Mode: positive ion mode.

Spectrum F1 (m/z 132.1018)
132.103   1000 (C6H14NO2+ (precursor))
86.096   677 (C5H12N+ (CH2O2 lost))
113.967   128
115.099   126
114.103   118
97.066   109 (C6H9O+ (H2O + NH3 lost))
129.917   101
113.063   99
115.082   95
105.927   94
96.860   90
115.037   84
Interpretation: Ion C6H14NO2+, likely [M+H]+ of C6H13NO2; structure open. Observed at 2.0 min.
Chance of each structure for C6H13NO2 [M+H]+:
  Leucine, CC(C)CC(N)C(=O)O (0.15)
  Isoleucine, CCC(C)C(N)C(=O)O (0.05)
  something else (0.80)

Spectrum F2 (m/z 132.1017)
132.101   1000 (C6H14NO2+ (precursor))
86.095   630 (C5H12N+ (CH2O2 lost))
97.026   97
115.054   81
115.069   73
90.955   72
113.961   58
87.099   56
86.908   42
Interpretation: Ion C6H14NO2+, likely [M+H]+ of C6H13NO2; structure open. Class: Carboxylic acids and derivatives. Observed at 3.3 min.
Chance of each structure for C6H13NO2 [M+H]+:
  Leucine, CC(C)CC(N)C(=O)O (0.05)
  Isoleucine, CCC(C)C(N)C(=O)O (0.05)
  something else (0.90)

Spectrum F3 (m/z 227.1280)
149.059   1000 (C9H9O2+ (C3H10O2 lost))
105.034   320 (C7H5O+)
211.097   236 (C11H15O4+ (CH4 lost))
227.127   129 (C12H19O4+ (precursor))
109.101   118 (C8H13+)
127.113   116
192.145   108
131.087   99
210.151   96
191.107   94 (C12H15O2+ (2 H2O lost))
135.114   86
85.081   85
209.153   85
135.077   81
91.057   74
128.120   71
163.119   70
208.143   69
127.078   68
169.083   68
118.968   67
102.046   65
151.107   65
218.125   65
106.036   64
182.117   63
153.092   62
167.068   60
183.098   60
193.157   60
125.058   59
148.177   59
180.140   59
208.169   59
209.118   59 (C12H17O3+ (H2O lost))
97.066   58 (C6H9O+)
Interpretation: Ion formula C12H19O4+; adduct and structure open. Observed at 3.8 min.

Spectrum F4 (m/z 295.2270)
277.217   1000 (C18H29O2+ (H2O lost))
295.229   225 (C18H31O3+ (precursor))
278.221   192
151.112   180 (C10H15O+)
95.049   114 (C6H7O+)
231.208   102
125.094   88
249.224   81
133.102   78
177.131   75
279.231   71
161.133   69 (C12H17+)
95.086   68 (C7H11+)
105.069   68
107.084   62
109.098   62
259.208   60
260.207   60
196.071   58
147.115   55
137.101   49
84.050   48
137.132   47 (C10H17+)
245.154   45
79.065   45
123.083   45
187.146   44
205.182   44
181.131   44
293.217   44
149.097   43
141.141   42
149.129   42
81.069   42 (C6H9+)
171.113   41
165.129   40
Interpretation: Ion formula C18H31O3+; adduct and structure open. Observed at 6.3 min.

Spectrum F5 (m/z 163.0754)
163.075   1000 (C10H11O2+ (precursor))
105.033   508 (C7H5O+ (C3H6O lost))
106.035   232
75.018   112
103.050   95
Interpretation: Ion C10H11O2+, likely [M+H]+ of C10H10O2; structure open. Observed at 7.2 min.
Chance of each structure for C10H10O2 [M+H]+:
  Benzoylacetone, CC(=O)CC(=O)c1ccccc1 (0.13)
  [6-(2-methoxyethenyl)cyclohexa-2,4-dien-1-ylidene]methanone, COC=CC1C=CC=CC1=C=O (0.13)
  1-ethyl-3-phenyl-2,4-dioxabicyclo[1.1.0]butane, CCC12OC1(c1ccccc1)O2 (0.09)
  Allyl benzoate, C=CCOC(=O)c1ccccc1 (0.08)
  something else (0.57)

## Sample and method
Sample origin: Homo sapiens
MS platform: maXis
Study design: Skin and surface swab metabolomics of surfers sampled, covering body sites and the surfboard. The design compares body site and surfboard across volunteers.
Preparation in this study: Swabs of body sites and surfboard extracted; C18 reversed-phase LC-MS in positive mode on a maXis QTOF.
Sample metadata: method: C18 reversed phase, positive mode, maXis; material: skin swab: Head
Study: Surferbiome Ireland
Repository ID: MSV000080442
